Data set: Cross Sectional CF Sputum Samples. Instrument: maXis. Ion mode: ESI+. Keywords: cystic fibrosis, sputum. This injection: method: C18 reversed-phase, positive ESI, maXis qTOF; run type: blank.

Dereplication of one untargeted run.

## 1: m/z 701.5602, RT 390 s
641.0210 9
592.9553 10
587.1992 11
564.5029 9
521.1598 9
502.8351 10
486.9242 11
481.9058 9
464.9852 11
462.1475 11
407.8712 9
399.8656 9
392.9433 9
380.0197 13
339.2960 9
312.9911 9
303.9831 9
293.3200 10 C21H41+
248.1112 11
214.8947 15
209.1117 9
204.0858 15
185.0879 22
184.0731 100
164.0715 11 C9H10NO2+
124.9978 12 C4HN2O3+
121.1014 9 C9H13+
117.0710 10 C9H9+
Fragments are those of a sphingomyelin. Mass fits SM 34:2;O2, C39H77N2O6P, as [M+H]+. Only the total of carbons and double bonds is known.

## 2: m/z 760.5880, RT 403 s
735.5499 9
726.2898 11
705.0658 13
590.0636 9
584.0765 10
560.2831 9
554.2154 13
505.3832 9
485.9592 10
419.0353 11
380.9151 12
374.9444 9
364.0655 12
345.1811 9 C17H30O5P+
345.0112 10
282.1754 12
260.0820 9
219.9803 9
185.0777 25
184.1110 12 C13H14N+
184.0724 100
168.0650 10 C8H10NO3+
145.0145 18
140.1368 11
136.0070 13
135.0004 11
124.9977 9
91.0517 11
Fragments are those of a phosphatidylcholine. Mass fits PC 34:1, C42H82NO8P, as [M+H]+.

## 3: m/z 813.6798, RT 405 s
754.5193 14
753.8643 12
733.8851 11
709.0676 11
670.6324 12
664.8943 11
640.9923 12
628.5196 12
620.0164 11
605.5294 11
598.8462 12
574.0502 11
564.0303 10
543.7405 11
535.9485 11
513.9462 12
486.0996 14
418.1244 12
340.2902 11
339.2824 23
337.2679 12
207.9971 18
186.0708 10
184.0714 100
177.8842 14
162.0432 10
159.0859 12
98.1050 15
Lipid: SM 42:2;O2 (C47H93N2O6P, [M+H]+). Only the total of carbons and double bonds is known.

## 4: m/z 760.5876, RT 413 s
756.5644 9
700.5510 9
625.5291 9 C38H74O4P+
598.1664 9
566.3329 10
544.9799 9
516.3204 9
497.0486 10
496.8891 11
479.9446 9
476.1936 9
455.9553 10
448.8308 9
435.1606 9
407.0535 9
403.0566 10
394.2966 10 C23H40NO4+
374.8875 12
342.8295 11
310.7552 10
307.1179 10
215.1457 12
185.0730 11
184.0729 100
151.1370 12
146.9892 15
134.9998 15
125.0053 10
Fragments are those of a phosphatidylcholine. Mass fits PC 34:1, C42H82NO8P, as [M+H]+. Only the total of carbons and double bonds is known.

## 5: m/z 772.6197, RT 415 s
661.0412 11
626.4193 13
606.8568 10
590.3304 10
590.2483 12
535.3927 10
474.7067 11
472.9326 10
423.0172 11
411.9450 12
359.2575 11 C23H35O3+
354.2935 11
352.2833 10 C21H38NO3+
337.2758 10
331.2824 11 C19H39O4+
260.9456 11
225.0365 12
223.1439 14
185.0760 13
184.0729 100
178.9811 10
173.0030 14
141.1649 12
140.0665 10
137.1340 14
134.9995 11
125.0002 12 C2H6O4P+
84.0793 14
[M+H]+ of PC O-36:2, C44H86NO7P (rule-based lipid annotation).

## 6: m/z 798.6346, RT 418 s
795.6133 11
748.9114 13
601.8811 14
488.9002 10
461.2335 14
433.2049 12
420.8934 13
412.9742 12
410.9567 15
402.8207 11
393.8502 12
387.9860 15
381.2182 13 C21H34O4P+
366.1284 15
361.9373 11
346.8788 11
327.2169 14
303.0342 12
287.0418 17
281.1714 12
273.0279 17
260.9418 11
185.0812 26 C9H13O4+
184.0738 100
168.0343 11
162.0483 13
160.0302 13
50.9983 10
ether phosphatidylcholine; PC O-38:3; C46H88NO7P; [M+H]+. Only the total of carbons and double bonds is known.

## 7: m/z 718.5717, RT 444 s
718.5750 18 C40H81NO7P+ precursor
703.0357 14
664.4682 19
659.1457 13
615.8065 16
579.5027 13 C39H65NO2+•
498.9245 12
484.0027 12
481.7574 11
480.3535 13
446.8908 14
407.0088 13
384.2594 12
384.0568 16
343.0021 11
340.2940 14
333.8741 11
324.7690 16
315.0307 11
303.0135 18
221.1408 13
218.9174 12
184.0726 100
176.0727 13
157.9772 18 C5H3O4P+•
124.9978 17
115.0152 15 CH8O4P+
81.0681 18
Level 3: PC O-32:1 | C40H80NO7P | [M+H]+. Only the total of carbons and double bonds is known.

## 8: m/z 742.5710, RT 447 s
731.5015 12
688.6151 16
683.6423 12
682.4650 13
613.3718 12
603.5255 15
564.0540 11
549.9092 15
499.8527 11
463.2463 12
399.1185 14
376.9257 13
362.1565 12
337.9291 11
322.0305 14
306.8669 12
299.9276 12
296.9193 13
293.2927 14
262.1379 15
224.8901 14
184.0733 100
169.0407 13
168.0394 14
164.9281 12
138.0549 15 C7H8NO2+
124.9984 18
84.0846 17
Level 3: PC O-34:3 | C42H80NO7P | [M+H]+.

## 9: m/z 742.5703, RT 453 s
684.5052 7
681.4992 11
610.9763 7
603.5267 11
601.8320 10
537.2841 8
505.9154 7
502.3357 8
465.0836 8
427.1808 7
377.1110 8
375.9807 9
369.7775 8
357.1462 8
344.1073 7
339.2825 7
313.8567 7
304.9890 7
287.0147 8
272.1317 7
253.2888 7 C18H37+
250.9184 9
226.1200 12 C8H21NO4P+
189.8701 9
185.0742 11
184.0724 100
141.8600 8
133.0810 7
[M+H]+ of PC O-34:3, C42H80NO7P (rule-based lipid annotation). Sum composition; the individual chains are not resolved.

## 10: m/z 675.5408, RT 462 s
613.2729 8
555.1284 8
535.2307 8
442.9530 9
439.1164 9
415.1054 10
412.9495 10
394.9592 13
391.9387 9
389.0279 8
365.1245 9
338.1019 9
337.1254 8
320.8613 9
286.9203 12
286.1766 10 C11H29NO5P+
263.8949 7
261.9544 12
244.9772 8
233.0202 7
229.8990 11
185.0688 9 C4H14N2O4P+
184.0733 100
180.8901 11
162.0532 9
151.0121 8
123.1223 8
86.0980 14
SM 32:1;O2, C37H75N2O6P, [M+H]+; sphingomyelin by its class-specific fragments.

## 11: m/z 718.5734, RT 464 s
718.5697 10 C40H81NO7P+ precursor
717.0677 5
694.6066 6
680.3304 6
571.9188 7
562.9124 8
486.2577 10
465.2210 8
458.8457 7
420.8404 6
386.8279 8
363.9862 6
350.2636 6
340.2904 6
325.2815 6
313.9414 6
265.2694 8
255.0765 8 C12H16O4P+
252.9195 6
243.9952 6
225.8900 6
185.0710 7
184.0724 100
176.0648 8
124.9956 7
104.1070 8 C5H14NO+
98.9891 8
87.9787 10
[M+H]+ of PC O-32:1, C40H80NO7P (rule-based lipid annotation). Only the total of carbons and double bonds is known.

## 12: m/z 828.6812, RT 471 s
755.4919 13
712.6243 11 C46H82NO4+
697.5278 12
652.4584 11
594.6556 12 C40H84NO+
566.1571 10
563.9503 11
556.5442 13 C38H70NO+
553.4954 12
550.1611 12
496.0468 11
495.2501 10
486.7575 12
419.0031 12
385.2654 12
337.1074 15
328.1416 11 C16H25O5P+•
265.2531 15 C18H33O+
240.9739 14
235.1128 18 C17H15O+
186.0736 11
185.0816 12 C9H13O4+
184.0734 100
173.1334 13 C13H17+
173.0471 13 C10H7NO2+•
169.8688 12
165.9867 11
109.0692 16
Level 3: PC O-40:2 | C48H94NO7P | [M+H]+.

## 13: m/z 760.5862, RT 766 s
760.5921 9 C42H83NO8P+ precursor
757.6649 8
510.7216 9
471.8920 8
430.9132 8
429.0866 14
407.9489 8
369.8513 10
362.9260 9
352.8983 8
324.9024 8
300.0835 11 C9H19NO8P+
300.0547 9
255.1533 7
255.0009 8
241.1351 8
226.9480 10
190.9240 7
185.0708 9
184.0721 100
184.0162 9 C7H7NO3P+
167.0903 7 C6H15O5+
149.0452 9 C5H9O5+
135.0033 8
102.0627 8
101.0699 10
97.0724 10
63.9316 7
[M+H]+ of PC 34:1, C42H82NO8P (rule-based lipid annotation). Sum composition; the individual chains are not resolved.
